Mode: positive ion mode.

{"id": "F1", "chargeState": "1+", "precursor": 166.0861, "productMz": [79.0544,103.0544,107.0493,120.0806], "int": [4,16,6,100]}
Phenylalanine, NC(Cc1ccccc1)C(=O)O; C9H11NO2, [M+H]+. No standard was run. Likely class: Carboxylic acids and derivatives. Confidence 0.94. Observed at 15.2 min. CE 50.
Candidates for C9H11NO2 [M+H]+, with the chance of each: Phenylalanine, NC(Cc1ccccc1)C(=O)O: 94%; something else: 6%
Peak assignments: 79.0544 C6H7+ (piece *c1ccccc1); 103.0544 C8H7+ (CH5NO2 lost); 107.0493 C7H7O+ (C2H5NO lost); 120.0806 C8H10N+ phenylalanine immonium

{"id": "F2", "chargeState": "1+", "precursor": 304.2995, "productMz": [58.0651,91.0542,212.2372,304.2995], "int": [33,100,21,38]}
Ion formula C21H38N+; adduct and structure open. Likely class: Benzene and substituted derivatives. Confidence 1.00. Observed at 15.3 min. CE 50.
Peak assignments: 58.0651 C3H8N+; 91.0542 C7H7+; 212.2372 C14H30N+ (C7H8 lost); 304.2995 C21H38N+ (precursor)

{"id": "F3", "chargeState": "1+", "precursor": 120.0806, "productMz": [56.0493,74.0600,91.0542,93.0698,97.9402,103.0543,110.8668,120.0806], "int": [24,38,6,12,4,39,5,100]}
Ion formula C8H10N+; adduct and structure open. May be an in-source fragment. Confidence 1.00. Observed at 15.2 min. CE 50.
Peak assignments: 56.0493 C3H6N+ (C5H4 lost); 91.0542 C7H7+ (CH3N lost); 93.0698 C7H9+ (HCN lost); 103.0543 C8H7+ (NH3 lost); 120.0806 C8H10N+ (precursor)

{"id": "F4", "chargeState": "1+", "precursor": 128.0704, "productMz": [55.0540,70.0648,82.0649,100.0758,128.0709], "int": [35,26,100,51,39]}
Ion formula C6H10NO2+; adduct and structure open. Confidence 1.00. Observed at 15.3 min. CE 50.
Candidates, with the chance of each: O=C(O)C1=NCCCC1 as [M+H]+: 31%; Isoguvacine, O=C(O)C1=CCNCC1 as [M+H]+: 7%; O=C(O)C1CCC(O)CN1 as [M+H-H2O]+: 4%; 4-Methylene-proline, C=C1CNC(C(=O)O)C1 as [M+H]+: 4%; something else: 54%
Peak assignments: 55.0540 C4H7+ (C2H3NO2 lost); 70.0648 C4H8N+ (C2H2O2 lost); 82.0649 C5H8N+ (CH2O2 lost); 100.0758 C5H10NO+ (CO lost); 128.0709 C6H10NO2+ (precursor)

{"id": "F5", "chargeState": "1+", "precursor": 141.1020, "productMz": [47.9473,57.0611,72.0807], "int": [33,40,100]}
Ion formula C7H13N2O+; adduct and structure open. Confidence 0.97. Observed at 15.3 min. CE 50.
Peak assignments: 72.0807 C4H10N+ (C3H3NO lost)

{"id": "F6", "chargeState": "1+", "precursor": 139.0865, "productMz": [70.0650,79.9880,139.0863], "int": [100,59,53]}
Ion formula C7H11N2O+; adduct and structure open. This ion alone may not settle the call. Confidence 0.97. Observed at 15.2 min. CE 50.
Peak assignments: 70.0650 C4H8N+ (C3H3NO lost); 139.0863 C7H11N2O+ (precursor)

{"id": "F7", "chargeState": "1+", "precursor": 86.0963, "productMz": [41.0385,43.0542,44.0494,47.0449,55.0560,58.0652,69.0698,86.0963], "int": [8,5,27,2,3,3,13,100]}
Ion formula C5H12N+; adduct and structure open. Confidence 1.00. Observed at 15.3 min. CE 50.
Peak assignments: 41.0385 C3H5+ (C2H7N lost); 43.0542 C3H7+ (C2H5N lost); 44.0494 C2H6N+ (C3H6 lost); 58.0652 C3H8N+ (C2H4 lost); 69.0698 C5H9+ (NH3 lost); 86.0963 C5H12N+ (precursor)

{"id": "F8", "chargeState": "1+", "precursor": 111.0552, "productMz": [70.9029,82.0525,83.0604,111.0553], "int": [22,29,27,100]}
Ion formula C5H7N2O+; adduct and structure open. Confidence 1.00. Observed at 15.2 min. CE 50.
Candidates for C5H6N2O [M+H]+, with the chance of each: Imidazole-4-acetaldehyde, O=CCc1c[nH]cn1: 30%; something else: 70%
Peak assignments: 83.0604 C4H7N2+ (CO lost); 111.0553 C5H7N2O+ (precursor)

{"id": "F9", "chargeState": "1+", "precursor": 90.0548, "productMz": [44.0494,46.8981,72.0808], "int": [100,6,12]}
Ion formula C3H8NO2+; adduct and structure open. Confidence 1.00. Observed at 15.3 min. CE 50.
Candidates for C3H7NO2 [M+H]+, with the chance of each: Alanine, CC(N)C(=O)O: 26%; something else: 74%
Peak assignments: 44.0494 C2H6N+ (CH2O2 lost)

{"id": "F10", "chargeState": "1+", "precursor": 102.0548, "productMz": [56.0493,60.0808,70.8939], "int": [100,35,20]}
Ion formula C4H8NO2+; adduct and structure open. Likely class: Carboxylic acids and derivatives. May be an in-source fragment. Confidence 0.99. Observed at 15.3 min. CE 50.
Peak assignments: 56.0493 C3H6N+ (CH2O2 lost)

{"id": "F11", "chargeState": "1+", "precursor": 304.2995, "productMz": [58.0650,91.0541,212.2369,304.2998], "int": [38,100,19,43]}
Benzododecinium, CCCCCCCCCCCC[N+](C)(C)Cc1ccccc1 or a close isomer (C21H38N, [M]+). Likely class: Benzene and substituted derivatives. Confidence 0.97. Observed at 15.2 min. CE 50.
Candidates for C21H38N [M]+, with the chance of each: Benzododecinium, CCCCCCCCCCCC[N+](C)(C)Cc1ccccc1: 97%; something else: 3%
Peak assignments: 58.0650 C3H8N+; 91.0541 C7H7+; 212.2369 C14H30N+ (C7H8 lost); 304.2998 C21H38N+ (precursor)

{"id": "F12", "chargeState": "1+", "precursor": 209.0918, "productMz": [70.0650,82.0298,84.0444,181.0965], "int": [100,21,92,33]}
Ion formula C10H13N2O3+; adduct and structure open. Likely class: Carboxylic acids and derivatives. Confidence 0.97. Observed at 15.2 min. CE 50.
Peak assignments: 70.0650 C4H8N+; 84.0444 C4H6NO+; 181.0965 C9H13N2O2+ (CO lost)

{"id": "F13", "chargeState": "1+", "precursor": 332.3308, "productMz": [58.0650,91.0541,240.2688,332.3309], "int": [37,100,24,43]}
Ion formula C23H42N+; adduct and structure open. Likely class: Benzene and substituted derivatives. Confidence 1.00. Observed at 15.3 min. CE 50.
Peak assignments: 58.0650 C3H8N+; 91.0541 C7H7+; 240.2688 C16H34N+ (C7H8 lost); 332.3309 C23H42N+ (precursor)

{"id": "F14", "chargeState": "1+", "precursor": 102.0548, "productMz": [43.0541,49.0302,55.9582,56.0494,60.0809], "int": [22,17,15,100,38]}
Ion formula C4H8NO2+; adduct and structure open. Likely class: Carboxylic acids and derivatives. May be an in-source fragment. Confidence 0.99. Observed at 15.2 min. CE 50.
Peak assignments: 43.0541 C3H7+ (CHNO2 lost); 56.0494 C3H6N+ (CH2O2 lost)

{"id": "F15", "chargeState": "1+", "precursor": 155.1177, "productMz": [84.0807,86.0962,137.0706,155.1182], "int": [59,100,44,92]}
Ion formula C8H15N2O+; adduct and structure open. Confidence 0.99. Observed at 15.2 min. CE 50.
Peak assignments: 84.0807 C5H10N+ (C3H5NO lost); 86.0962 C5H12N+ (C3H3NO lost); 155.1182 C8H15N2O+ (precursor)

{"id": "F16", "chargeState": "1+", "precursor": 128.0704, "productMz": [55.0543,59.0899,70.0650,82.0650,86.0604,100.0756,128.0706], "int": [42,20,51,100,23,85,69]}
Ion formula C6H10NO2+; adduct and structure open. Confidence 0.99. Observed at 15.2 min. CE 50.
Candidates for C6H9NO2 [M+H]+, with the chance of each: 5,6,7,7a-tetrahydro-3H-pyrrolo[1,2-c][1,3]oxazol-1-one, O=C1OCN2CCCC12: 21%; something else: 79%
Peak assignments: 55.0543 C4H7+ (C2H3NO2 lost); 70.0650 C4H8N+ (C2H2O2 lost); 82.0650 C5H8N+ (CH2O2 lost); 86.0604 C4H8NO+ (C2H2O lost); 100.0756 C5H10NO+ (CO lost); 128.0706 C6H10NO2+ (precursor)

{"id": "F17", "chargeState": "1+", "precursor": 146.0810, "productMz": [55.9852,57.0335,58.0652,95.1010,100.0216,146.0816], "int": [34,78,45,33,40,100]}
Ion formula C6H12NO3+; adduct and structure open. Confidence 0.91. Observed at 15.3 min. CE 50.
Peak assignments: 57.0335 C3H5O+ (C3H7NO2 lost); 58.0652 C3H8N+ (C3H4O3 lost); 146.0816 C6H12NO3+ (precursor)

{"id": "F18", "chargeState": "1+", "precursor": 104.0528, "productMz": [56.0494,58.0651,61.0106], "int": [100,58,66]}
Ion formula C4H10NS+; adduct and structure open. May be an in-source fragment. Confidence 1.00. Observed at 15.2 min. CE 50.
Peak assignments: 56.0494 C3H6N+ (CH4S lost); 58.0651 C3H8N+ (CH2S lost); 61.0106 C2H5S+ (C2H5N lost)

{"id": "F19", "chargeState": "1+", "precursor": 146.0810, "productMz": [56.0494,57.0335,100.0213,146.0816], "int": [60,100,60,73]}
Ion formula C6H12NO3+; adduct and structure open. Confidence 0.98. Observed at 15.2 min. CE 50.
Peak assignments: 56.0494 C3H6N+ (C3H6O3 lost); 57.0335 C3H5O+ (C3H7NO2 lost); 146.0816 C6H12NO3+ (precursor)

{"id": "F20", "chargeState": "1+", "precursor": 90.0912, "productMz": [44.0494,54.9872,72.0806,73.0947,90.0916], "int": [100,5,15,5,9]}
Likely formula C4H11NO ([M+H]+, ion C4H12NO+). Confidence 0.93. Observed at 15.3 min. CE 50.
Candidates for C4H11NO [M+H]+, with the chance of each: Dimethylethanolamine, CN(C)CCO: 30%; 2-(ethylamino)ethanol, CCNCCO: 3%; something else: 67%
Peak assignments: 44.0494 C2H6N+ (C2H6O lost); 72.0806 C4H10N+ (H2O lost); 90.0916 C4H12NO+ (precursor)

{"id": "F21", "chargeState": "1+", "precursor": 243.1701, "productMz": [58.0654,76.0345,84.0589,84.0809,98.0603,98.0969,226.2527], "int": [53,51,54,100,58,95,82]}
Ion formula C12H23N2O3+; adduct and structure open. Likely class: Carboxylic acids and derivatives. Confidence 1.00. Observed at 15.2 min. CE 50.
Peak assignments: 58.0654 C3H8N+; 84.0809 C5H10N+; 98.0603 C5H8NO+; 98.0969 C6H12N+

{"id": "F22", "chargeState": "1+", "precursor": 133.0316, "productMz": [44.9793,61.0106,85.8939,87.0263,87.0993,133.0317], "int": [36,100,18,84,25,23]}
Ion formula C5H9O2S+; adduct and structure open. Confidence 0.99. Observed at 15.3 min. CE 50.
Peak assignments: 44.9793 CHS+ (C4H8O2 lost); 61.0106 C2H5S+ (C3H4O2 lost); 87.0263 C4H7S+ (CH2O2 lost); 133.0317 C5H9O2S+ (precursor)

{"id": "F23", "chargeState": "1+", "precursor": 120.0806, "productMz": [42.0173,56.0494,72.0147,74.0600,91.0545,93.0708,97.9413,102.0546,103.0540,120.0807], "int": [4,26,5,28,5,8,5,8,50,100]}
Ion formula C8H10N+; adduct and structure open. May be an in-source fragment. Confidence 1.00. Observed at 15.3 min. CE 50.
Peak assignments: 56.0494 C3H6N+ (C5H4 lost); 91.0545 C7H7+ (CH3N lost); 93.0708 C7H9+ (HCN lost); 103.0540 C8H7+ (NH3 lost); 120.0807 C8H10N+ (precursor)

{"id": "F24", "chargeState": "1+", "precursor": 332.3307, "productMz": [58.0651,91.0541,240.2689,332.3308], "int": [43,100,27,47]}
Ion formula C23H42N+; adduct and structure open. Likely class: Benzene and substituted derivatives. Confidence 1.00. Observed at 15.2 min. CE 50.
Peak assignments: 58.0651 C3H8N+; 91.0541 C7H7+; 240.2689 C16H34N+ (C7H8 lost); 332.3308 C23H42N+ (precursor)

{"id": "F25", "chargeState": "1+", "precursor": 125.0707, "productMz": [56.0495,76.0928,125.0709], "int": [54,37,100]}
Ion formula C6H9N2O+; adduct and structure open. This ion alone may not settle the call. Confidence 0.98. Observed at 15.2 min. CE 50.
Peak assignments: 56.0495 C3H6N+ (C3H3NO lost); 125.0709 C6H9N2O+ (precursor)

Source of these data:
Mass spectrometer: Thermo Orbitrap Exploris 240
Run type: blank
Run details: material: Bacterial cells
Title: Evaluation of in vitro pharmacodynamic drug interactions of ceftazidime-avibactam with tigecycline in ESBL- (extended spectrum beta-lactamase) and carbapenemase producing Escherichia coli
